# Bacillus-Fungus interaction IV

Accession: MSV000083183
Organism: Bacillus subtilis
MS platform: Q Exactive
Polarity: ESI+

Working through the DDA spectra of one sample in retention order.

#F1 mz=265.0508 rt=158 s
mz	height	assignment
85.9237	0.038
98.0855	0.037
205.0136	0.137
221.0613	0.792	C10H14NaO2S+ (loss of CO2)
223.0249	0.051
247.0602	0.049
251.0319	0.039
265.0509	1.000	precursor
Interpretation: Ion C11H14NaO4S+, likely [M+Na]+ of C11H14O4S; structure open. This ion alone may not settle the call. (p = 0.92)

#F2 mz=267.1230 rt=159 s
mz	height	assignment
115.0391	0.243	C5H7O3+
137.0597	0.170	C8H9O2+
155.0706	0.144	C8H11O3+
165.0550	0.198	C9H9O3+
219.1017	0.252	C13H15O3+ (loss of CH4O2)
221.1176	0.192	C13H17O3+ (loss of CH2O2)
223.0942	0.168
231.1017	0.211	C14H15O3+ (loss of 2 H2O)
249.1125	1.000	C14H17O4+ (loss of H2O)
267.1225	0.440	precursor
Interpretation: Ion C14H19O5+, likely [M+H]+ of C14H18O5; structure open. (p = 0.85).
Candidates for C14H18O5 [M+H]+, with the chance of each: 0.44 CC1(C)CC(=O)C2=C(C1)OC1(O)CC2C2COC1O2; 0.08 Strefuranone A, CC=C(C)C(=O)C1CCC2=C(C1)C(=O)C(O)(CO)O2; 0.05 Sapidolide A, C=CC1C2C(=O)OC1C1(O)OCC3CCC2(O)C31C; 0.43 not listed

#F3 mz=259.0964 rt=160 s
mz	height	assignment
97.0285	0.046	C5H5O2+
97.0647	0.027
121.0648	0.037
139.0752	0.076	C8H11O2+
147.0442	0.048	C9H7O2+
175.0392	0.248	C10H7O3+ (loss of C5H8O)
189.0540	0.042	C11H9O3+ (loss of C4H6O)
211.1889	0.028
217.0499	1.000	C12H9O4+ (loss of C3H6)
259.0969	0.766	precursor
Interpretation: Ion formula C15H15O4+; adduct and structure open. (p = 0.97)

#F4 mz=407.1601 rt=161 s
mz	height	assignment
117.0699	0.371	C9H9+
118.0652	0.836	C8H8N+
141.0699	0.174	C11H9+
156.0810	0.645	C11H10N+
158.0966	0.557	C11H12N+
174.0914	0.164	C11H12NO+
185.0600	0.158	C12H9O2+
188.0707	1.000	C11H10NO2+
202.0863	0.623	C12H12NO2+
203.0704	0.841	C12H11O3+
Interpretation: Ion formula C23H23N2O5+; adduct and structure open. This ion alone may not settle the call. (p = 0.93)

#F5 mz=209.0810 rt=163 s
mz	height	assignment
105.0700	0.151	C8H9+
123.0441	0.428	C7H7O2+ (loss of C4H6O2)
133.0648	0.125	C9H9O+ (loss of C2H4O3)
135.0804	0.221	C9H11O+ (loss of C2H2O3)
149.0598	0.142	C9H9O2+ (loss of C2H4O2)
159.0442	0.075	C10H7O2+ (loss of CH6O2)
163.0755	0.282	C10H11O2+ (loss of CH2O2)
165.0912	0.087	C10H13O2+ (loss of CO2)
191.0703	0.258	C11H11O3+ (loss of H2O)
209.0810	1.000	precursor
Interpretation: Ion formula C11H13O4+; adduct and structure open. (p = 1.00)

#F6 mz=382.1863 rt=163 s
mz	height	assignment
81.0336	0.279	C5H5O+
154.0863	1.000	C8H12NO2+
166.0866	0.583	C9H12NO2+
232.0974	0.374	C13H14NO3+
250.1077	0.479	C13H16NO4+
262.1078	0.506	C14H16NO4+
288.1591	0.319	C17H22NO3+ (loss of C2H6O4)
316.1552	0.294	C18H22NO4+ (loss of CH6O3)
346.1653	0.254	C19H24NO5+ (loss of 2 H2O)
364.1758	0.427	C19H26NO6+ (loss of H2O)
Interpretation: Ion formula C19H28NO7+; adduct and structure open. (p = 1.00)

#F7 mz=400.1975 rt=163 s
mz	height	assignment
154.0864	1.000	C8H12NO2+
166.0863	0.457	C9H12NO2+
250.1072	0.409	C13H16NO4+
262.1072	0.575
280.1179	0.320	C14H18NO5+
298.1285	0.454	C14H20NO6+
316.1378	0.188	C14H22NO7+ (loss of C5H8O)
346.1656	0.159	C19H24NO5+ (loss of 3 H2O)
364.1755	0.344	C19H26NO6+ (loss of 2 H2O)
382.1874	0.749	C19H28NO7+ (loss of H2O)
Interpretation: Ion C19H30NO8+, likely [M+H]+ of C19H29NO8; structure open. (p = 0.93)

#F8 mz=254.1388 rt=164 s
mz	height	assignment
123.0441	0.098	C7H7O2+
135.0806	0.032
163.0756	0.058	C10H11O2+ (loss of C3H9NO2)
170.0815	0.037
191.0705	0.073	C11H11O3+ (loss of C2H9NO)
195.1017	0.038
209.0810	1.000	C11H13O4+ (loss of C2H7N)
213.1123	0.345	C11H17O4+ (loss of C2H3N)
218.1175	0.029
236.1280	0.101	C13H18NO3+ (loss of H2O)
Interpretation: Ion formula C13H20NO4+; adduct and structure open. (p = 0.99)

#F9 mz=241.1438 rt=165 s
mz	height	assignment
93.0700	0.118	C7H9+
105.0699	0.046	C8H9+
121.0649	0.395	C8H9O+
151.1119	0.275	C10H15O+ (loss of C3H6O3)
159.1171	0.146	C12H15+ (loss of CH6O4)
163.1117	0.068	C11H15O+ (loss of C2H6O3)
177.1273	0.102	C12H17O+ (loss of CH2O2 + H2O)
179.1069	0.219	C11H15O2+ (loss of C2H6O2)
205.1226	1.000	C13H17O2+ (loss of 2 H2O)
223.1333	0.070	C13H19O3+ (loss of H2O)
Interpretation: Ion C13H21O4+, likely [M+H]+ of C13H20O4; structure open. (p = 0.98)

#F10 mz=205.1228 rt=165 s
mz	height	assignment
93.0701	0.229	C7H9+
107.0859	0.094	C8H11+ (loss of C5H6O2)
121.0649	0.363	C8H9O+ (loss of C5H8O)
131.0857	0.116	C10H11+ (loss of C3H6O2)
151.1121	0.442	C10H15O+ (loss of C3H2O)
159.1170	0.304	C12H15+ (loss of CH2O2)
163.1123	0.103	C11H15O+ (loss of C2H2O)
177.0912	0.095	C11H13O2+ (loss of C2H4)
177.1277	0.170	C12H17O+ (loss of CO)
205.1225	1.000	precursor
Interpretation: Ion formula C13H17O2+; adduct and structure open. (p = 0.99)

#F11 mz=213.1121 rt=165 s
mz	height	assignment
95.0856	0.011	C7H11+
99.0442	0.008
109.0285	0.014	C6H5O2+
117.0700	0.013	C9H9+ (loss of C2H8O4)
123.0441	0.118	C7H7O2+ (loss of C4H10O2)
135.0806	0.009	C9H11O+ (loss of C2H6O3)
141.0547	0.087	C7H9O3+ (loss of C4H8O)
153.0548	0.031	C8H9O3+ (loss of C3H8O)
195.1017	0.207	C11H15O3+ (loss of H2O)
213.1123	1.000	precursor
Interpretation: Ion formula C11H17O4+; adduct and structure open. (p = 1.00)

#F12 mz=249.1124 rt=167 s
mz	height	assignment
125.0598	0.051
147.0805	0.126	C10H11O+
161.0962	0.108	C11H13O+ (loss of C3H4O3)
171.0804	0.035	C12H11O+ (loss of C2H6O3)
185.0961	0.034	C13H13O+ (loss of CH2O2 + H2O)
189.0911	0.547	C12H13O2+ (loss of C2H4O2)
203.1067	0.215	C13H15O2+ (loss of CH2O2)
213.0910	0.059
231.1018	0.335	C14H15O3+ (loss of H2O)
249.1124	1.000	precursor
Interpretation: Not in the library, but it fragments like 7,8-dihydroxy-3,5,7-trimethyl-8H-isochromen-6-one (CC1=CC2=C(C)C(=O)C(C)(O)C(O)C2=CO1) offset by +26.0157 = +C2H2. That gives C14H16O4 ([M+H]+). The formula is firmer than the structure.

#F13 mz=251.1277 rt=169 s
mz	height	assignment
145.1010	0.029	C11H13+
149.0597	0.119	C9H9O2+
149.0964	0.031	C10H13O+
163.1119	0.028	C11H15O+ (loss of C3H4O3)
173.0959	0.080	C12H13O+ (loss of C2H6O3)
187.1111	0.030	C13H15O+ (loss of CH2O2 + H2O)
191.0704	0.315	C11H11O3+ (loss of C3H8O)
191.1068	0.515	C12H15O2+ (loss of C2H4O2)
233.1175	0.182	C14H17O3+ (loss of H2O)
251.1275	1.000	precursor
Interpretation: Ion C14H19O4+, likely [M+H]+ of C14H18O4; structure open. (p = 0.77)

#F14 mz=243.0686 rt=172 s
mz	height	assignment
91.0177	0.016
105.0699	0.021
125.0055	0.018
125.0418	0.016
133.0647	0.023
167.0525	1.000	C9H11OS+ (loss of C2H4O3)
191.0701	0.021
193.0317	0.221	C10H9O2S+ (loss of CH6O2)
199.0786	0.170	C10H15O2S+ (loss of CO2)
225.0580	0.460	C11H13O3S+ (loss of H2O)
Interpretation: Ion C11H15O4S+, likely [M+H]+ of C11H14O4S; structure open. (p = 0.99).
Candidates for C11H14O4S [M+H]+, with the chance of each: 0.44 COC(=CC(=O)O)C1=C(C)SC(C)CC1=O; 0.18 COC(=CC(=O)O)C1=C(C)SC(=O)CC1C; 0.03 3,4-diethyl-5-methoxycarbonylthiophene-2-carboxylic acid, CCc1c(C(=O)O)sc(C(=O)OC)c1CC; 0.35 not listed

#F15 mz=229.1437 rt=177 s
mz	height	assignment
81.0701	0.206	C6H9+
83.0493	0.712	C5H7O+
107.0855	0.177	C8H11+
109.0648	0.195	C7H9O+
123.1168	0.220	C9H15+
155.0703	0.286	C8H11O3+ (loss of C4H10O)
165.1275	0.634	C11H17O+ (loss of CH2O2 + H2O)
169.1223	0.266	C10H17O2+ (loss of C2H4O2)
193.1223	0.460	C12H17O2+ (loss of 2 H2O)
211.1329	1.000	C12H19O3+ (loss of H2O)
Interpretation: Ion C12H21O4+, likely [M+H]+ of C12H20O4; structure open. (p = 0.95)

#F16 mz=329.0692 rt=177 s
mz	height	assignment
141.0547	0.118	C7H9O3+
191.0701	0.073	C11H11O3+
209.0811	1.000	C11H13O4+
241.0537	0.048	C11H13O4S+ (loss of C3H4O3)
251.0380	0.084	C12H11O4S+ (loss of C2H6O3)
269.0482	0.061	C12H13O5S+ (loss of C2H4O2)
277.0715	0.121	C14H13O6+ (loss of H4OS)
297.0438	0.171	C13H13O6S+ (loss of CH4O)
311.0594	0.156	C14H15O6S+ (loss of H2O)
329.0693	0.551	precursor
Interpretation: Ion formula C14H17O7S+; adduct and structure open. (p = 0.98)

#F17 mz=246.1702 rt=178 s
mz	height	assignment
83.0494	0.193	C5H7O+
109.0650	0.082	C7H9O+
123.1169	0.077	C9H15+
147.1167	0.065	C11H15+ (loss of CH9NO4)
155.0701	0.103
165.1275	0.232	C11H17O+ (loss of CH7NO3)
169.1224	0.124	C10H17O2+ (loss of C2H7NO2)
193.1225	0.194	C12H17O2+ (loss of 2 H2O + NH3)
211.1332	1.000	C12H19O3+ (loss of H2O + NH3)
229.1436	0.088	C12H21O4+ (loss of NH3)
Interpretation: Ion C12H24NO4+, likely [M+NH4]+ of C12H20O4; structure open. Class: Fatty Acyls. (p = 1.00)

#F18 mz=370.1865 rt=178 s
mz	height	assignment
85.0650	0.175	C5H9O+
150.0916	1.000	C9H12NO+
204.1022	0.306	C12H14NO2+
222.1131	0.308	C12H16NO3+
240.1234	0.488	C12H18NO4+
258.1331	0.170	C12H20NO5+
306.1707	0.266	C17H24NO4+ (loss of CH2O2 + H2O)
324.1808	0.427	C17H26NO5+ (loss of CH2O2)
342.1916	0.565	C17H28NO6+ (loss of CO)
370.1866	0.174	precursor
Interpretation: Ion C18H28NO7+, likely [M+H]+ of C18H27NO7; structure open. (p = 0.83)

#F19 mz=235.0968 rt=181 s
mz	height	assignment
133.0648	0.395	C9H9O+
135.0805	1.000	C9H11O+
151.0758	0.257	C9H11O2+ (loss of C4H4O2)
163.1118	0.385	C11H15O+ (loss of C2O3)
176.0835	0.688	C11H12O2+•
179.0704	0.973	C10H11O3+ (loss of C3H4O)
191.1067	0.380	C12H15O2+ (loss of CO2)
193.0497	0.863	C10H9O4+ (loss of C3H6)
217.0861	0.263	C13H13O3+ (loss of H2O)
235.0968	0.962	precursor
Interpretation: Ion formula C13H15O4+; adduct and structure open. (p = 1.00)

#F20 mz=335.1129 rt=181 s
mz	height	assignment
85.0286	0.031
141.0547	0.164	C7H9O3+
153.0548	1.000	C8H9O3+
165.0549	0.036
167.0704	0.053	C9H11O3+
183.0659	0.065	C9H11O4+
191.0694	0.019
195.0652	0.427	C10H11O4+
209.0806	0.043	C11H13O4+
335.1087	0.020
Interpretation: Ion C17H19O7+, likely [M+H]+ of C17H18O7; structure open. (p = 0.98)

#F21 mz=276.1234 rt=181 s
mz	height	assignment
133.0648	0.094	C9H9O+
135.0805	0.266	C9H11O+
151.0752	0.073	C9H11O2+
163.1117	0.189	C11H15O+
176.0834	0.215	C11H12O2+•
179.0705	0.601	C10H11O3+ (loss of C5H7NO)
191.1069	0.343	C12H15O2+ (loss of C3H3NO2)
207.1017	0.303	C12H15O3+ (loss of C3H3NO)
235.0965	0.132	C13H15O4+ (loss of C2H3N)
276.1235	1.000	precursor
Interpretation: Ion formula C15H18NO4+; adduct and structure open. (p = 0.97)

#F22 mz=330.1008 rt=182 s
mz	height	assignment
166.0864	0.251	C9H12NO2+
190.0862	0.067	C11H12NO2+
209.0808	0.140	C11H13O4+
224.0744	1.000	C11H14NO2S+
238.0530	0.066	C11H12NO3S+ (loss of C3H8O3)
252.0691	0.673	C12H14NO3S+ (loss of C2H6O3)
254.0848	0.136	C12H16NO3S+ (loss of C2H4O3)
270.0801	0.322	C12H16NO4S+ (loss of C2H4O2)
286.1095	0.103	C13H20NO4S+ (loss of CO2)
298.0752	0.097	C13H16NO5S+ (loss of CH4O)
Interpretation: Ion C14H20NO6S+, likely [M+H]+ of C14H19NO6S; structure open. Class: Carboxylic acids and derivatives. (p = 0.93)

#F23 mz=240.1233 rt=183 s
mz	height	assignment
82.0653	0.303	C5H8N+
94.0652	0.150	C6H8N+
95.0493	0.047	C6H7O+
110.0602	0.359	C6H8NO+
113.0598	0.117	C6H9O2+
120.0809	0.021
138.0550	0.926	C7H8NO2+
148.1122	0.333	C10H14N+ (loss of C2H4O4)
176.1069	0.040	C11H14NO+ (loss of CH2O2 + H2O)
194.1177	1.000	C11H16NO2+ (loss of CH2O2)
Interpretation: Ion C12H18NO4+, likely [M+H]+ of C12H17NO4; structure open. (p = 0.95)

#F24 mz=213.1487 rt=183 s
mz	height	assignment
85.0650	0.562	C5H9O+
93.0700	0.354	C7H9+
95.0856	0.212	C7H11+
107.0857	0.132	C8H11+
139.0755	0.521	C8H11O2+ (loss of C4H10O)
149.1326	0.302	C11H17+ (loss of CH2O2 + H2O)
167.1432	0.752	C11H19O+ (loss of CH2O2)
177.1275	0.174	C12H17O+ (loss of 2 H2O)
195.1381	1.000	C12H19O2+ (loss of H2O)
213.1486	0.655	precursor
Interpretation: Ion C12H21O3+, likely [M+H]+ of C12H20O3; structure open. (p = 0.98)

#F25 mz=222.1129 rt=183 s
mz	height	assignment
82.0654	0.431	C5H8N+
94.0652	0.222	C6H8N+
95.0493	0.077	C6H7O+
110.0602	0.466	C6H8NO+
113.0598	0.140	C6H9O2+
138.0550	1.000	C7H8NO2+ (loss of C5H8O)
148.1121	0.364	C10H14N+ (loss of C2H2O3)
176.1071	0.039
194.1177	0.766	C11H16NO2+ (loss of CO)
222.1128	0.058	precursor
Interpretation: Ion C12H16NO3+, likely [M+H]+ of C12H15NO3; structure open. (p = 0.80).
Candidates for C12H15NO3 [M+H]+, with the chance of each: 0.42 CCC(C)C1C(=O)OCc2ccc(C=O)n21; 0.03 Cc1ccc(C=O)n1C1C(=O)OC(C)C1C (in silico); 0.55 not listed

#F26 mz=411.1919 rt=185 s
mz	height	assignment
120.0809	0.165	C8H10N+
128.0621	0.035
141.0699	0.143	C11H9+
143.0855	0.102	C11H11+
158.0966	1.000	C11H12N+
162.0915	0.110	C10H12NO+
169.0649	0.183	C12H9O+
176.1071	0.070	C11H14NO+
187.0755	0.405	C12H11O2+
204.1021	0.500	C12H14NO2+
Interpretation: Ion C23H27N2O5+, likely [M+H]+ of C23H26N2O5; structure open. Class: Carboxylic acids and derivatives. (p = 0.97)

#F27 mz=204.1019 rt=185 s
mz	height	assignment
117.0698	0.048	C9H9+ (loss of C3H5NO2)
128.0620	0.083
138.0551	0.046
139.9820	0.080
141.0698	0.409	C11H9+ (loss of CH5NO2)
143.0855	0.213	C11H11+ (loss of CH3NO2)
158.0966	1.000	C11H12N+ (loss of CH2O2)
169.0648	0.355	C12H9O+ (loss of H2O + NH3)
187.0756	0.282	C12H11O2+ (loss of NH3)
204.1029	0.082	precursor
Interpretation: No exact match. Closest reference: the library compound, NC(Cc1cccc2ccccc12)C(=O)O ([M+H]+ 216.1019), shifted by -12.0000 (-C). That gives C12H13NO2 ([M+H]+). The scaffold is a hypothesis. Possibly an in-source product of F26.

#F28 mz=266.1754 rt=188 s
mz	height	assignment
85.0649	0.146	C5H9O+
122.0963	0.079	C8H12N+
129.0911	0.214	C7H13O2+
135.9808	0.038
164.1072	0.275	C10H14NO+
171.1004	0.036
182.1178	0.317	C10H16NO2+ (loss of C5H8O)
248.1650	0.219	C15H22NO2+ (loss of H2O)
266.1753	1.000	precursor
Interpretation: Ion formula C15H24NO3+; adduct and structure open. (p = 0.99)

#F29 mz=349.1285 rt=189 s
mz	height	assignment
113.0231	0.025
141.0546	0.141	C7H9O3+
165.0551	0.013
167.0704	1.000	C9H11O3+
181.0860	0.017
183.0653	0.061	C9H11O4+
191.0698	0.011
209.0809	0.516	C11H13O4+
307.1180	0.018
Interpretation: Ion formula C18H21O7+; adduct and structure open. (p = 1.00)

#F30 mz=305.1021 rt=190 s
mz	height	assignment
85.0286	0.101	C4H5O2+
179.0704	0.136	C10H11O3+
203.0705	0.083	C12H11O3+
221.0811	0.932	C12H13O4+ (loss of C4H4O2)
245.0811	0.436	C14H13O4+ (loss of C2H4O2)
247.0603	0.172	C13H11O5+ (loss of C3H6O)
263.0917	0.842	C14H15O5+ (loss of C2H2O)
265.0709	0.228	C13H13O6+ (loss of C3H4)
287.0913	0.500	C16H15O5+ (loss of H2O)
305.1023	1.000	precursor
Interpretation: Level 3: related to the [M+H]+ ion of 6,8-dihydroxy-7-[(2R,4R)-4-methoxy-5-oxooxolan-2-yl]-3-methylisochromen-1-one, COC1CC(c2c(O)cc3cc(C)oc(=O)c3c2O)OC1=O, with +CH2 -O (-1.9793 Da). Ion C16H17O6+, neutral C16H16O6. The link is tentative.

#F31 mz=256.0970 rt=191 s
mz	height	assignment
115.0542	0.020
165.0699	0.101	C13H9+ (loss of C2H5NO3)
167.0730	0.024
180.0808	0.040	C13H10N+ (loss of C2H4O3)
182.0965	0.714	C13H12N+ (loss of C2H2O3)
200.1068	0.013
210.0914	0.361	C14H12NO+ (loss of CH2O2)
228.1021	1.000	C14H14NO2+ (loss of CO)
256.0968	0.043	precursor
Interpretation: Ion C15H14NO3+, likely [M+H]+ of C15H13NO3; structure open. (p = 0.80).
Candidates for C15H13NO3 [M+H]+, with the chance of each: 0.31 O=Cc1ccc2n1C(Cc1ccccc1)C(=O)OC2; 0.69 not listed

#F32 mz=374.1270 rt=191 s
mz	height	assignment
86.9901	0.110	C3H3OS+
105.0006	0.439	C3H5O2S+
145.0321	0.030
149.0271	0.038
149.0598	0.184	C9H9O2+
163.0427	0.088	C6H11O3S+
167.0703	0.034
191.0374	0.074	C7H11O4S+
193.0497	1.000	C10H9O4+
235.0967	0.737	C13H15O4+
Interpretation: Ion formula C16H24NO7S+; adduct and structure open. Class: Organooxygen compounds. (p = 0.99)

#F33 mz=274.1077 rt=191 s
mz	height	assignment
115.0543	0.030
117.0699	0.014
165.0701	0.159	C13H9+
167.0729	0.039
180.0809	0.070	C13H10N+ (loss of C2H6O4)
182.0966	1.000	C13H12N+ (loss of C2H4O4)
200.1071	0.020
210.0915	0.391	C14H12NO+ (loss of CH2O2 + H2O)
228.1022	0.923	C14H14NO2+ (loss of CH2O2)
Interpretation: Ion C15H16NO4+, likely [M+H]+ of C15H15NO4; structure open. (p = 0.97)

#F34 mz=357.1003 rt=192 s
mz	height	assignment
86.9901	0.125	C3H3OS+
87.0443	0.028
90.9767	0.053
105.0006	0.384	C3H5O2S+
149.0268	0.026
149.0600	0.122	C9H9O2+
163.0423	0.048	C6H11O3S+
193.0497	1.000	C10H9O4+
220.9345	0.041
235.0968	0.293	C13H15O4+
Interpretation: Ion C16H21O7S+, likely [M+H]+ of C16H20O7S; structure open. Class: Organooxygen compounds. (p = 0.97).
Candidates for C16H20O7S [M+H]+, with the chance of each: 0.16 COc1cc(C(=O)O)cc(C)c1C(=O)CC(C)SCC(O)C(=O)O (in silico); 0.04 COc1cc(O)c(CCSCC(O)C(=O)O)c2c1C(=O)CC(C)O2; 0.80 not listed

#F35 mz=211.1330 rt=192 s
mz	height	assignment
85.0650	0.601	C5H9O+
109.0649	0.661	C7H9O+
121.1013	0.549	C9H13+ (loss of C3H6O3)
123.1169	0.585	C9H15+ (loss of C3H4O3)
147.1170	0.659	C11H15+ (loss of CH2O2 + H2O)
151.1119	0.518	C10H15O+ (loss of C2H4O2)
165.1276	0.609	C11H17O+ (loss of CH2O2)
175.1120	0.561	C12H15O+ (loss of 2 H2O)
183.1381	1.000	C11H19O2+ (loss of CO)
211.1321	0.574	precursor
Interpretation: Ion formula C12H19O3+; adduct and structure open. (p = 1.00)

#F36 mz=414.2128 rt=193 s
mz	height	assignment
101.0598	0.218	C5H9O2+
150.0914	0.290	C9H12NO+
178.1230	0.239	C11H16NO+
250.1434	0.150	C14H20NO3+
252.1593	0.148	C14H22NO3+
268.1547	0.413	C14H22NO4+
286.1649	0.318	C14H24NO5+
294.1343	0.176	C15H20NO5+
312.1447	1.000	C15H22NO6+
396.2034	0.181	C20H30NO7+ (loss of H2O)
Interpretation: Best ion formula, uncertain: C20H32NO8+. (p = 0.81)

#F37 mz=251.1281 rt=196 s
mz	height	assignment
99.0442	0.126	C5H7O2+
151.0391	0.492	C8H7O3+
151.0751	0.048	C9H11O2+
153.0911	0.099	C9H13O2+ (loss of C5H6O2)
161.0597	0.052	C10H9O2+ (loss of C4H10O2)
179.0704	1.000	C10H11O3+ (loss of C4H8O)
191.1069	0.041	C12H15O2+ (loss of C2H4O2)
197.0809	0.757	C10H13O4+ (loss of C4H6)
209.1175	0.062	C12H17O3+ (loss of C2H2O)
251.1278	0.130	precursor
Interpretation: Ion C14H19O4+, likely [M+H]+ of C14H18O4; structure open. (p = 0.86)

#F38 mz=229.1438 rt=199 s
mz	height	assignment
85.0650	0.238	C5H9O+
109.0649	0.197	C7H9O+
121.1012	0.173	C9H13+
123.1169	0.174	C9H15+
147.1169	0.240	C11H15+ (loss of CH6O4)
165.1275	0.382	C11H17O+ (loss of CH2O2 + H2O)
175.1119	0.182	C12H15O+ (loss of 3 H2O)
183.1382	0.940	C11H19O2+ (loss of CH2O2)
193.1225	0.374	C12H17O2+ (loss of 2 H2O)
211.1331	1.000	C12H19O3+ (loss of H2O)
Interpretation: Ion C12H21O4+, likely [M+H]+ of C12H20O4; structure open. (p = 0.98)
